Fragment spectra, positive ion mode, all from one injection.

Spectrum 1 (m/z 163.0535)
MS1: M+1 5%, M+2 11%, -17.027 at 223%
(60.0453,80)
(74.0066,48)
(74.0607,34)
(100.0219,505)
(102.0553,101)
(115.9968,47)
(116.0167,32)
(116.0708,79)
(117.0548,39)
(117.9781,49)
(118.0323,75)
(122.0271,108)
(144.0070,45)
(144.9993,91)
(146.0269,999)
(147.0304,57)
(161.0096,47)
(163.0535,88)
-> The ion is C5H11N2O2S+. Likely class: Carboxylic acids and derivatives. Estimated probability 0.99. RT = 8.4 min Energy setting: 30.
Fragment ions: 163.0535 precursor; 146.0269 C5H8NO2S+; 122.0271 C3H8NO2S+; 118.0323 C4H8NOS+; 116.0708 C5H10NO2+; 102.0553 C4H8NO2+; 100.0219 C4H6NS+; 74.0066 C2H4NS+; 60.0453 C2H6NO+
Candidates for C5H10N2O2S [M+H]+, with the chance of each: 2-amino-3-(2-iminoethylsulfanyl)propanoic acid, N=CCSCC(N)C(=O)O 15%; NCC1NC(C(=O)O)CS1 (in silico) 5%; something else 80%

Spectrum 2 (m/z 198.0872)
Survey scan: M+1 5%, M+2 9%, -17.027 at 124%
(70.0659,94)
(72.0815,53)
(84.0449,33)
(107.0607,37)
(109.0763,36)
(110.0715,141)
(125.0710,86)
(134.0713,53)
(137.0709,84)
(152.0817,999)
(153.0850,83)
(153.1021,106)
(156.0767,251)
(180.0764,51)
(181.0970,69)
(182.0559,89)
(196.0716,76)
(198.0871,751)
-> C8H12N3O3+; most likely C8H11N3O3 as [M+H]+. No structure assigned. Estimated probability 0.96. RT = 8.4 min Energy setting: 30.
Fragment ions: 198.0871 precursor; 182.0559 C7H8N3O3+; 180.0764 C8H10N3O2+; 156.0767 C6H10N3O2+; 152.0817 C7H10N3O+; 137.0709 C7H9N2O+; 134.0713 C7H8N3+; 125.0710 C6H9N2O+; 110.0715 C5H8N3+; 72.0815 C4H10N+; 70.0659 C4H8N+
Candidates for C8H11N3O3 [M+H]+, with the chance of each: 3-(2-acetyl-1H-imidazol-5-yl)-2-aminopropanoic acid, CC(=O)c1ncc(CC(N)C(=O)O)[nH]1 7%; N-Acetylhistidine, CC(=O)NC(Cc1cnc[nH]1)C(=O)O 6%; something else 87%

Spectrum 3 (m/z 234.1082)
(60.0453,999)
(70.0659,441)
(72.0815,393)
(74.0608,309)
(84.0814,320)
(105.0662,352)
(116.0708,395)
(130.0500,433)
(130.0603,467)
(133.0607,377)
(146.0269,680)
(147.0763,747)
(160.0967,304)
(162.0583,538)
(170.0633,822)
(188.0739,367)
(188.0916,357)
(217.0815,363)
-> C8H16N3O5+; most likely C8H15N3O5 as [M+H]+. No structure assigned. Estimated probability 0.97. RT = 8.4 min Energy setting: 30.
Fragment ions: 217.0815 C8H13N2O5+; 160.0967 C7H14NO3+; 147.0763 C5H11N2O3+; 133.0607 C4H9N2O3+; 130.0500 C5H8NO3+; 116.0708 C5H10NO2+; 105.0662 C3H9N2O2+; 84.0814 C5H10N+; 74.0608 C3H8NO+; 72.0815 C4H10N+; 70.0659 C4H8N+; 60.0453 C2H6NO+
Candidates for C8H15N3O5 [M+H]+, with the chance of each: Ser-Gln, NC(=O)CCC(NC(=O)C(N)CO)C(=O)O 10%; something else 90%

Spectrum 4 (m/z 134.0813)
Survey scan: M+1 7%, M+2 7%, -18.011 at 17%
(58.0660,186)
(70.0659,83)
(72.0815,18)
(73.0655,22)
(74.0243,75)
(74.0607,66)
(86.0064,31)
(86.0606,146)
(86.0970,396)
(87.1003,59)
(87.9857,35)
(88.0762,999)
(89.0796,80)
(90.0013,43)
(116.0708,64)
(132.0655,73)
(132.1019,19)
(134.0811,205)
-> C5H12NO3+; most likely C5H11NO3 as [M+H]+. No structure assigned. Estimated probability 0.99. RT = 8.4 min Energy setting: 30.
Fragment ions: 134.0811 precursor; 116.0708 C5H10NO2+; 88.0762 C4H10NO+; 86.0606 C4H8NO+; 74.0607 C3H8NO+; 74.0243 C2H4NO2+; 70.0659 C4H8N+; 58.0660 C3H8N+

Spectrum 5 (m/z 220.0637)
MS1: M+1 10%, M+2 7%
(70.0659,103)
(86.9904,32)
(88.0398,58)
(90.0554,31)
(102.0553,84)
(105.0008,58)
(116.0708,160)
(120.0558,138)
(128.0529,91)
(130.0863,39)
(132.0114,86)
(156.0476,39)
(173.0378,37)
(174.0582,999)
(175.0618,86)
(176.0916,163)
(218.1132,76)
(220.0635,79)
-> C8H14NO4S+; most likely C8H13NO4S as [M+H]+. No structure assigned. Estimated probability 0.96. RT = 8.4 min Energy setting: 30.
Fragment ions: 220.0635 precursor; 176.0916 C7H14NO4+; 174.0582 C7H12NO2S+; 132.0114 C4H6NO2S+; 128.0529 C6H10NS+; 116.0708 C5H10NO2+; 105.0008 C3H5O2S+; 102.0553 C4H8NO2+; 88.0398 C3H6NO2+; 70.0659 C4H8N+
Candidates for C8H13NO4S [M+H]+, with the chance of each: CC1(C)SCC(C(=O)O)NC1C(=O)O (in silico) 12%; CCC(C(=O)O)C1NC(C(=O)O)CS1 (in silico) 3%; something else 85%

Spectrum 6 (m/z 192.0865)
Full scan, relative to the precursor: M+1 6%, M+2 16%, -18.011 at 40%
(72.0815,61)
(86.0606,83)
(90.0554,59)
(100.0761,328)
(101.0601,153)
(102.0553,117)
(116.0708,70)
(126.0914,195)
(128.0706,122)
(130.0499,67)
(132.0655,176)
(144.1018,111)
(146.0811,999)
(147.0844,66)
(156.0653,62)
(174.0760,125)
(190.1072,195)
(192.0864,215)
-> C7H14NO5+; most likely C7H13NO5 as [M+H]+. No structure assigned. Estimated probability 0.95. RT = 8.4 min Energy setting: 30.
Fragment ions: 192.0864 precursor; 174.0760 C7H12NO4+; 156.0653 C7H10NO3+; 146.0811 C6H12NO3+; 132.0655 C5H10NO3+; 130.0499 C5H8NO3+; 128.0706 C6H10NO2+; 116.0708 C5H10NO2+; 102.0553 C4H8NO2+; 101.0601 C5H9O2+; 100.0761 C5H10NO+; 90.0554 C3H8NO2+; 86.0606 C4H8NO+; 72.0815 C4H10N+
Candidates for C7H13NO5 [M+H]+, with the chance of each: CC(NC(C(=O)O)C(C)O)C(=O)O 20%; something else 80%

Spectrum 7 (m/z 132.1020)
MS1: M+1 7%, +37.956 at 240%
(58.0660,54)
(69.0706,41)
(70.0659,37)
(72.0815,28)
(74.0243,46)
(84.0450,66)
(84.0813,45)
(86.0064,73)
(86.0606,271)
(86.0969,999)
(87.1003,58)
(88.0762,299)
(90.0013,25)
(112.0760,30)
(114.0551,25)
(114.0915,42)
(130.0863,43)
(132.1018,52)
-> C6H14NO2+; most likely C6H13NO2 as [M+H]+. No structure assigned. Estimated probability 1.00. RT = 8.4 min Energy setting: 30.
Fragment ions: 132.1018 precursor; 114.0915 C6H12NO+; 88.0762 C4H10NO+; 86.0969 C5H12N+; 86.0606 C4H8NO+; 84.0813 C5H10N+; 84.0450 C4H6NO+; 74.0243 C2H4NO2+; 69.0706 C5H9+; 58.0660 C3H8N+
Candidates for C6H13NO2 [M+H]+, with the chance of each: Leucine, CC(C)CC(N)C(=O)O 16%; Isoleucine, CCC(C)C(N)C(=O)O 11%; something else 73%

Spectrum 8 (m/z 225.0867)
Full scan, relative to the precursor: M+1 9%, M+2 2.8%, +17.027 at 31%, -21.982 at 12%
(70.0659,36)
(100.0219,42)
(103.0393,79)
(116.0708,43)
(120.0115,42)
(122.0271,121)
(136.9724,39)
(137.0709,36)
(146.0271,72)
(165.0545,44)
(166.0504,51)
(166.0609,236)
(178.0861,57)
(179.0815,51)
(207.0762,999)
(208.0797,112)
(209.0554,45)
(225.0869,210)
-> Tentative composition C10H13N2O4+. Estimated probability 0.65. RT = 8.5 min Energy setting: 30.
Fragment ions: 225.0869 precursor; 209.0554 C9H9N2O4+; 207.0762 C10H11N2O3+; 179.0815 C9H11N2O2+; 166.0504 C8H8NO3+; 165.0545 C9H9O3+; 116.0708 C5H10NO2+; 103.0393 C4H7O3+

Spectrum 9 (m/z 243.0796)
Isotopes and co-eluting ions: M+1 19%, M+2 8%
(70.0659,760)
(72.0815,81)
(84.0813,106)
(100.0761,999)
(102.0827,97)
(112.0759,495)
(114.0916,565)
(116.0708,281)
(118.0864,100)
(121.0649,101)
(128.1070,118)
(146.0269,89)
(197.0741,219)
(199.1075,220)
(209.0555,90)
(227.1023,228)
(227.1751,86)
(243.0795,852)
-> Tentative composition C10H15N2O3S+. Estimated probability 0.84. RT = 8.5 min Energy setting: 30.
Fragment ions: 243.0795 precursor; 199.1075 C9H15N2O3+; 197.0741 C9H13N2OS+; 146.0269 C5H8NO2S+; 128.1070 C7H14NO+; 121.0649 C8H9O+; 118.0864 C5H12NO2+; 116.0708 C5H10NO2+; 114.0916 C6H12NO+; 112.0759 C6H10NO+; 100.0761 C5H10NO+; 84.0813 C5H10N+; 72.0815 C4H10N+; 70.0659 C4H8N+

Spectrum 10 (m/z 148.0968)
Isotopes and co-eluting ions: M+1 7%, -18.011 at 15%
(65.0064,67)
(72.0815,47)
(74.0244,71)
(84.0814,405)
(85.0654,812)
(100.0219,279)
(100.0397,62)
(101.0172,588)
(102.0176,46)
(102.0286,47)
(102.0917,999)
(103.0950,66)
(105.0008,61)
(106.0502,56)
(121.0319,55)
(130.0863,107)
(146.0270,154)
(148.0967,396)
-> The ion is C6H14NO3+. Estimated probability 1.00. RT = 8.5 min Energy setting: 30.
Fragment ions: 148.0967 precursor; 130.0863 C6H12NO2+; 106.0502 C3H8NO3+; 102.0917 C5H12NO+; 100.0397 C4H6NO2+; 85.0654 C5H9O+; 84.0814 C5H10N+; 74.0244 C2H4NO2+; 72.0815 C4H10N+

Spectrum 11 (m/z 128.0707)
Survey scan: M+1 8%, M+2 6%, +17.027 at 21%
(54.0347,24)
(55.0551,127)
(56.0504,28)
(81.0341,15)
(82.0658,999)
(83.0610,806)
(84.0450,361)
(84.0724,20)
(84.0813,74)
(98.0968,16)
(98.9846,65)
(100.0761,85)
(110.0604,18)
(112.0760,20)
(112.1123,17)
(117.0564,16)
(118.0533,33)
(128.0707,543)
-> The ion is C6H10NO2+. Estimated probability 0.95. RT = 8.5 min Energy setting: 30.
Fragment ions: 128.0707 precursor; 100.0761 C5H10NO+; 84.0813 C5H10N+; 84.0450 C4H6NO+; 82.0658 C5H8N+; 55.0551 C4H7+

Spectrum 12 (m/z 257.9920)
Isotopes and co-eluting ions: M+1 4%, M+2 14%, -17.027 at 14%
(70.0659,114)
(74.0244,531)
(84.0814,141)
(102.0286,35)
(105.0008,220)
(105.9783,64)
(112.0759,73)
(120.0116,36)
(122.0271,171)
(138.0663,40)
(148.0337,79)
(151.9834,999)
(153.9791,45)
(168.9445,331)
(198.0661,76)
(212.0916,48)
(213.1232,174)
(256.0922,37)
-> C6H12NO4S3+; most likely C6H11NO4S3 as [M+H]+. No structure assigned. Likely class: Carboxylic acids and derivatives. Estimated probability 0.98. RT = 8.5 min Energy setting: 30.
Fragment ions: 168.9445 C3H5O2S3+; 153.9791 C6H4NS2+; 151.9834 C3H6NO2S2+; 122.0271 C3H8NO2S+; 112.0759 C6H10NO+; 105.9783 C2H4NS2+; 105.0008 C3H5O2S+; 84.0814 C5H10N+; 74.0244 C2H4NO2+; 70.0659 C4H8N+
Candidates for C6H11NO4S3 [M+H]+, with the chance of each: NC(CSSSCCC(=O)O)C(=O)O (in silico) 13%; something else 87%

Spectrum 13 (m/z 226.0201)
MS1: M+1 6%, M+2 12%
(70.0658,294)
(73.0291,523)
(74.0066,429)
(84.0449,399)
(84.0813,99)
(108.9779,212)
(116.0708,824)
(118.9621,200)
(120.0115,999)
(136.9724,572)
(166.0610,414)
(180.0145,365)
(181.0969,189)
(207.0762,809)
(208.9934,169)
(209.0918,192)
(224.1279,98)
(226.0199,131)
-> C6H12NO4S2+; most likely C6H11NO4S2 as [M+H]+. No structure assigned. Likely class: Carboxylic acids and derivatives. Estimated probability 0.96. RT = 8.5 min Energy setting: 30.
Fragment ions: 226.0199 precursor; 208.9934 C6H9O4S2+; 180.0145 C5H10NO2S2+; 136.9724 C3H5O2S2+; 120.0115 C3H6NO2S+; 118.9621 C3H3OS2+; 116.0708 C5H10NO2+; 108.9779 C2H5OS2+; 84.0813 C5H10N+; 84.0449 C4H6NO+; 74.0066 C2H4NS+; 73.0291 C3H5O2+; 70.0658 C4H8N+
Candidates for C6H11NO4S2 [M+H]+, with the chance of each: 2-amino-3-(2-formyloxyethyldisulfanyl)propanoic acid, NC(CSSCCOC=O)C(=O)O 15%; 2-amino-3-(2-carboxyethyldisulfanyl)propanoic acid, NC(CSSCCC(=O)O)C(=O)O (in silico) 6%; 2-amino-3-(1-carboxyethyldisulfanyl)propanoic acid, CC(SSCC(N)C(=O)O)C(=O)O 5%; something else 74%

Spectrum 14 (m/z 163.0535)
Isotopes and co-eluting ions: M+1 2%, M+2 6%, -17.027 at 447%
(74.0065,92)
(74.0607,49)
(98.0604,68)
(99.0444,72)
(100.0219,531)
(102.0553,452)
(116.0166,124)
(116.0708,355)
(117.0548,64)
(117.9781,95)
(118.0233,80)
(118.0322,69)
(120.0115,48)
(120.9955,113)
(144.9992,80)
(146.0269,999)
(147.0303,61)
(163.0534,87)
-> The ion is C5H11N2O2S+. Likely class: Carboxylic acids and derivatives. Estimated probability 0.99. RT = 8.6 min Energy setting: 30.
Fragment ions: 163.0534 precursor; 146.0269 C5H8NO2S+; 120.0115 C3H6NO2S+; 118.0322 C4H8NOS+; 116.0708 C5H10NO2+; 116.0166 C4H6NOS+; 102.0553 C4H8NO2+; 100.0219 C4H6NS+; 99.0444 C5H7O2+; 98.0604 C5H8NO+; 74.0607 C3H8NO+; 74.0065 C2H4NS+
Candidates for C5H10N2O2S [M+H]+, with the chance of each: 2-amino-3-(2-iminoethylsulfanyl)propanoic acid, N=CCSCC(N)C(=O)O 15%; NCC1NC(C(=O)O)CS1 (in silico) 5%; something else 80%

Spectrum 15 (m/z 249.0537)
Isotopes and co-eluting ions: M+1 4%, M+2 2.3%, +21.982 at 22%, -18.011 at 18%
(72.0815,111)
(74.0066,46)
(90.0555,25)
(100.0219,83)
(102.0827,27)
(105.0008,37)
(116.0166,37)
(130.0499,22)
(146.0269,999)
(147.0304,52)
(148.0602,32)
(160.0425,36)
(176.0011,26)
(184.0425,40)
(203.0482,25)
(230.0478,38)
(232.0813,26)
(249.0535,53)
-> C8H13N2O5S+; most likely C8H12N2O5S as [M+H]+. No structure assigned. Likely class: Carboxylic acids and derivatives. Estimated probability 0.96. RT = 8.6 min Energy setting: 30.
Fragment ions: 249.0535 precursor; 146.0269 C5H8NO2S+; 100.0219 C4H6NS+; 74.0066 C2H4NS+; 72.0815 C4H10N+
Candidates for C8H12N2O5S [M+H]+, with the chance of each: CC1(C(=O)NCC(=O)O)NC(C(=O)O)CS1 (in silico) 16%; O=C(O)CNC(=O)C1CSCC(C(=O)O)N1 (in silico) 3%; something else 81%

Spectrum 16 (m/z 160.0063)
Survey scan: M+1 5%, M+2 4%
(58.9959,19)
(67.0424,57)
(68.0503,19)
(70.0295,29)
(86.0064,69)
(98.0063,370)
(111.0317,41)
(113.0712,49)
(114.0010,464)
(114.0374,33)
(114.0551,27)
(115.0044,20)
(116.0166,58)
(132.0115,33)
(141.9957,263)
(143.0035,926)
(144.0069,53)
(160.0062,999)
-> C5H6NO3S+; most likely C5H5NO3S as [M+H]+. No structure assigned. Estimated probability 0.82. RT = 8.6 min Energy setting: 30.
Fragment ions: 160.0062 precursor; 143.0035 C5H5NO2S+•; 141.9957 C5H4NO2S+; 116.0166 C4H6NOS+; 114.0010 C4H4NOS+; 98.0063 C4H4NS+; 86.0064 C3H4NS+
Candidates for C5H5NO3S [M+H]+, with the chance of each: O=C(O)C1=NC=CS(O)=C1 (in silico) 18%; something else 82%

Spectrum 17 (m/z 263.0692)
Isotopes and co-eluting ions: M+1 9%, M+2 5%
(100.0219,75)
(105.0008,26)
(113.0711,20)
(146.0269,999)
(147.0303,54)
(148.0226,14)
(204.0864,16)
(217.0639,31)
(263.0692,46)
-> C9H15N2O5S+; most likely C9H14N2O5S as [M+H]+. No structure assigned. Estimated probability 0.99. RT = 8.6 min Energy setting: 30.
Fragment ions: 263.0692 precursor; 146.0269 C5H8NO2S+; 100.0219 C4H6NS+
Candidates for C9H14N2O5S [M+H]+, with the chance of each: CC(NC(=O)C1(C)NC(C(=O)O)CS1)C(=O)O (in silico) 19%; something else 81%

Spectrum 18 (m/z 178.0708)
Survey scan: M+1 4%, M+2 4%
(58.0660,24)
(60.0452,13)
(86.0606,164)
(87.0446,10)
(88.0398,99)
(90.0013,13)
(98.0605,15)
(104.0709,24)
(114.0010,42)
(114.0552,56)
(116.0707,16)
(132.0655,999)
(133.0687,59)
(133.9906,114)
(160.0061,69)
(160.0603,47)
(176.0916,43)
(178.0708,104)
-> C6H12NO5+; most likely C6H11NO5 as [M+H]+. No structure assigned. Estimated probability 0.99. RT = 8.7 min Energy setting: 30.
Fragment ions: 178.0708 precursor; 160.0603 C6H10NO4+; 132.0655 C5H10NO3+; 114.0552 C5H8NO2+; 88.0398 C3H6NO2+; 86.0606 C4H8NO+
Candidates for C6H11NO5 [M+H]+, with the chance of each: 2-(carboxymethylamino)-3-hydroxybutanoic acid, CC(O)C(NCC(=O)O)C(=O)O 13%; something else 87%

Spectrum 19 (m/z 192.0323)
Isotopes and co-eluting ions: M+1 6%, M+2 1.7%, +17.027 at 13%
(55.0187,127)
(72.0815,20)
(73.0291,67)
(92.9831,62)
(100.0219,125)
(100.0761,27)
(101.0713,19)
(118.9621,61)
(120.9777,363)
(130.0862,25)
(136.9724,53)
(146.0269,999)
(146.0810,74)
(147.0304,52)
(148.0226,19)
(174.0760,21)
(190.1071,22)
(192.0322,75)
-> C6H10NO4S+; most likely C6H9NO4S as [M+H]+. No structure assigned. Likely class: Carboxylic acids and derivatives. Estimated probability 0.90. RT = 8.7 min Energy setting: 30.
Fragment ions: 192.0322 precursor; 146.0269 C5H8NO2S+; 100.0219 C4H6NS+; 73.0291 C3H5O2+; 55.0187 C3H3O+
Candidates for C6H9NO4S [M+H]+, with the chance of each: thiomorpholine-2,5-dicarboxylic acid, O=C(O)C1CSC(C(=O)O)CN1 22%; 2-methyl-1,3-thiazolidine-2,4-dicarboxylic acid, CC1(C(=O)O)NC(C(=O)O)CS1 22%; thiomorpholine-3,5-dicarboxylic acid, O=C(O)C1CSCC(C(=O)O)N1 6%; 2-(carboxymethyl)-1,3-thiazolidine-4-carboxylic acid, O=C(O)CC1NC(C(=O)O)CS1 4%; something else 46%

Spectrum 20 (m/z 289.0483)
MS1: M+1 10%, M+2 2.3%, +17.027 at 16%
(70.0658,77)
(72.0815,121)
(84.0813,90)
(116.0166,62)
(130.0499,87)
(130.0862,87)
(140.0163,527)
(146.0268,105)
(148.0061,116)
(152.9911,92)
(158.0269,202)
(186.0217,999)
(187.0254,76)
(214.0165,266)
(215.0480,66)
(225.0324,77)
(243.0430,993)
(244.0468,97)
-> C10H13N2O6S+; most likely C10H12N2O6S as [M+H]+. No structure assigned. Likely class: Carboxylic acids and derivatives. Estimated probability 0.86. RT = 8.7 min Energy setting: 30.
Fragment ions: 243.0430 C9H11N2O4S+; 225.0324 C9H9N2O3S+; 215.0480 C8H11N2O3S+; 214.0165 C8H8NO4S+; 186.0217 C7H8NO3S+; 158.0269 C6H8NO2S+; 148.0061 C4H6NO3S+; 146.0268 C5H8NO2S+; 140.0163 C6H6NOS+; 130.0499 C5H8NO3+; 116.0166 C4H6NOS+; 84.0813 C5H10N+; 72.0815 C4H10N+; 70.0658 C4H8N+

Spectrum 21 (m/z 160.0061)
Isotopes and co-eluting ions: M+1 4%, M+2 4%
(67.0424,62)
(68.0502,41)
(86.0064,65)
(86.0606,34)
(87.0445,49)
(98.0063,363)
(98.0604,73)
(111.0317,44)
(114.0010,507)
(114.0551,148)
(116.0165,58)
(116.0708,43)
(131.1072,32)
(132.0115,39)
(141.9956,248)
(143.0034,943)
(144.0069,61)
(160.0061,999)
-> The ion is C5H6NO3S+. Estimated probability 0.99. RT = 8.8 min Energy setting: 30.
Fragment ions: 160.0061 precursor; 143.0034 C5H5NO2S+•; 141.9956 C5H4NO2S+; 132.0115 C4H6NO2S+; 116.0165 C4H6NOS+; 114.0010 C4H4NOS+; 98.0063 C4H4NS+; 86.0064 C3H4NS+; 68.0502 C4H6N+

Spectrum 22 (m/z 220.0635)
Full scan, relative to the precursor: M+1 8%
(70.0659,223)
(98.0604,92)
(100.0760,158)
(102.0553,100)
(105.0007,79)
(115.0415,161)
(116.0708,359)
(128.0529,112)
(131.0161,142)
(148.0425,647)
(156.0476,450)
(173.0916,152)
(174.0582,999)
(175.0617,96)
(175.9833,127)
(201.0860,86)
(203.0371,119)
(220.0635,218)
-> C8H14NO4S+; most likely C8H13NO4S as [M+H]+. No structure assigned. Likely class: Carboxylic acids and derivatives. Estimated probability 0.82. RT = 8.8 min Energy setting: 30.
Fragment ions: 220.0635 precursor; 203.0371 C8H11O4S+; 174.0582 C7H12NO2S+; 156.0476 C7H10NOS+; 148.0425 C5H10NO2S+; 131.0161 C5H7O2S+; 128.0529 C6H10NS+; 116.0708 C5H10NO2+; 115.0415 C8H5N+•; 105.0007 C3H5O2S+; 102.0553 C4H8NO2+; 100.0760 C5H10NO+; 98.0604 C5H8NO+; 70.0659 C4H8N+

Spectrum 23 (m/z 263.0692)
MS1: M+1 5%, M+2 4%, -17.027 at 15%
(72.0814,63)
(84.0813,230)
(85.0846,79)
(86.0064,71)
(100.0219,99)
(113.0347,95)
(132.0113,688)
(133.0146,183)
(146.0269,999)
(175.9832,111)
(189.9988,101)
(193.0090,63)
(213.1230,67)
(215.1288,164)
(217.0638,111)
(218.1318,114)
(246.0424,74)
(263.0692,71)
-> C9H15N2O5S+; most likely C9H14N2O5S as [M+H]+. No structure assigned. Estimated probability 0.98. RT = 8.8 min Energy setting: 30.
Fragment ions: 263.0692 precursor; 246.0424 C9H12NO5S+; 217.0638 C8H13N2O3S+; 146.0269 C5H8NO2S+; 132.0113 C4H6NO2S+; 113.0347 C4H5N2O2+; 100.0219 C4H6NS+; 86.0064 C3H4NS+; 84.0813 C5H10N+; 72.0814 C4H10N+
Candidates for C9H14N2O5S [M+H]+, with the chance of each: CC(NC(=O)C1CSCC(C(=O)O)N1)C(=O)O (in silico) 10%; something else 90%

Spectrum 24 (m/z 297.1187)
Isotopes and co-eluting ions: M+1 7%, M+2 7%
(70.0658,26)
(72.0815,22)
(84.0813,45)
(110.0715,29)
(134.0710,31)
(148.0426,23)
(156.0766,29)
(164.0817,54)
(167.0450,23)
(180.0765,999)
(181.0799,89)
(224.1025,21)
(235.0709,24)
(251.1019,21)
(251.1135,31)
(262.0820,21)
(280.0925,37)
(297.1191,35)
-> C12H17N4O5+; most likely C12H16N4O5 as [M+H]+. No structure assigned. Estimated probability 0.73. RT = 8.9 min Energy setting: 30.
Fragment ions: 297.1191 precursor; 180.0765 C8H10N3O2+; 164.0817 C8H10N3O+; 84.0813 C5H10N+

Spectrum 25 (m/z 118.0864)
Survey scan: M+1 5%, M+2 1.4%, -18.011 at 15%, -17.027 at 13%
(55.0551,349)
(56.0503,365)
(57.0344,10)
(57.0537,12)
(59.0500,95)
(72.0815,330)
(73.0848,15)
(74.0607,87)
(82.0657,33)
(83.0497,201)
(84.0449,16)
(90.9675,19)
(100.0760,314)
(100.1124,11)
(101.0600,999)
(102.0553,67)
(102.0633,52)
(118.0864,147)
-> Tentative: 5-aminopentanoate (C5H11NO2, [M+H]+), NCCCCC(=O)O, or a close isomer. Ambiguous: 3-Amino-2,2-dimethylpropanoic acid (CC(C)(CN)C(=O)O) fits too. RT = 8.9 min Energy setting: 30.
Fragment ions: 118.0864 precursor; 101.0600 C5H9O2+; 100.0760 C5H10NO+; 83.0497 C5H7O+; 82.0657 C5H8N+; 72.0815 C4H10N+; 59.0500 C3H7O+; 57.0344 C3H5O+; 56.0503 C3H6N+; 55.0551 C4H7+

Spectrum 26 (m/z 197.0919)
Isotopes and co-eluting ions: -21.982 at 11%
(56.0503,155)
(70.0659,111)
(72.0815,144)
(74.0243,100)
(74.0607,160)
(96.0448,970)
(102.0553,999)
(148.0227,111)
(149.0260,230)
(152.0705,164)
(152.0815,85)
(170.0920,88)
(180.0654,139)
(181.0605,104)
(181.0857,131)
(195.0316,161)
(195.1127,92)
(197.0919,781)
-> The ion is C9H13N2O3+. Estimated probability 0.98. RT = 8.9 min Energy setting: 30.
Fragment ions: 197.0919 precursor; 181.0605 C8H9N2O3+; 180.0654 C9H10NO3+; 152.0705 C8H10NO2+; 102.0553 C4H8NO2+; 96.0448 C5H6NO+; 74.0607 C3H8NO+; 74.0243 C2H4NO2+; 72.0815 C4H10N+; 70.0659 C4H8N+; 56.0503 C3H6N+

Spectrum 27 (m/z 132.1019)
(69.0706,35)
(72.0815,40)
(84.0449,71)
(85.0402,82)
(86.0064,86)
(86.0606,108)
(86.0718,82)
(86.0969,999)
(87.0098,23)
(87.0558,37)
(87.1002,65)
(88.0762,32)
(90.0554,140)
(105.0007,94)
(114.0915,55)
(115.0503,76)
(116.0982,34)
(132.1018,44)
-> C6H14NO2+; most likely C6H13NO2 as [M+H]+. No structure assigned. Likely class: Carboxylic acids and derivatives. Estimated probability 0.92. RT = 8.9 min Energy setting: 30.
Fragment ions: 132.1018 precursor; 114.0915 C6H12NO+; 90.0554 C3H8NO2+; 86.0969 C5H12N+; 86.0606 C4H8NO+; 84.0449 C4H6NO+
Candidates for C6H13NO2 [M+H]+, with the chance of each: 2-(propylamino)propanoic acid, CCCNC(C)C(=O)O 9%; Leucine, CC(C)CC(N)C(=O)O 9%; something else 82%

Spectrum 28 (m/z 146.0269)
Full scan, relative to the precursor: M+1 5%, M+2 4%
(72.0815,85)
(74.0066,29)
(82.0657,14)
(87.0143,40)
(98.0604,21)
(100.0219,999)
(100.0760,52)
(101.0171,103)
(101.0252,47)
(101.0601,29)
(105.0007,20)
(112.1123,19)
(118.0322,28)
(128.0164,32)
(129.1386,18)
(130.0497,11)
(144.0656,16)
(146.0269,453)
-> The ion is C5H8NO2S+. Likely class: Carboxylic acids and derivatives. Possibly formed in the source. Estimated probability 1.00. RT = 8.9 min Energy setting: 30.
Fragment ions: 146.0269 precursor; 100.0219 C4H6NS+

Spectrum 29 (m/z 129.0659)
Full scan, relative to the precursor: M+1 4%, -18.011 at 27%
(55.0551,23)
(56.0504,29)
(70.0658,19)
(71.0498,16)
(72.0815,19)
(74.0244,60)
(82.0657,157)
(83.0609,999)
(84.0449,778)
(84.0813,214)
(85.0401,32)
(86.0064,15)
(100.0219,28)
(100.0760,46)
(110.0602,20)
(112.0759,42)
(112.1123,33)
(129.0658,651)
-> The ion is C5H9N2O2+. Estimated probability 1.00. RT = 9.0 min Energy setting: 30.
Fragment ions: 129.0658 precursor; 84.0449 C4H6NO+; 83.0609 C4H7N2+; 74.0244 C2H4NO2+
Candidates, with the chance of each: Glutamine, NC(=O)CCC(N)C(=O)O as [M+H-H2O]+ 30%; 2-Amino-4-cyanobutanoic acid, N#CCCC(N)C(=O)O as [M+H]+ 17%; 5-amino-3,4-dihydro-2H-pyrrole-2-carboxylic acid, NC1=NC(C(=O)O)CC1 as [M+H]+ 6%; something else 47%

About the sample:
Sample origin: Mus musculus gut microbiota
MS platform: Thermo Q Exactive Orbitrap
Dose: 4 g/L
Treatment: 13C-cellulose
Time: 24 h
Material: culture medium of fecal microbiota
Method: HILIC positive mode
Sample: chromatography: HILIC; SeQuant ZIC-HILIC (150 x 2.1mm, 5um)
Project: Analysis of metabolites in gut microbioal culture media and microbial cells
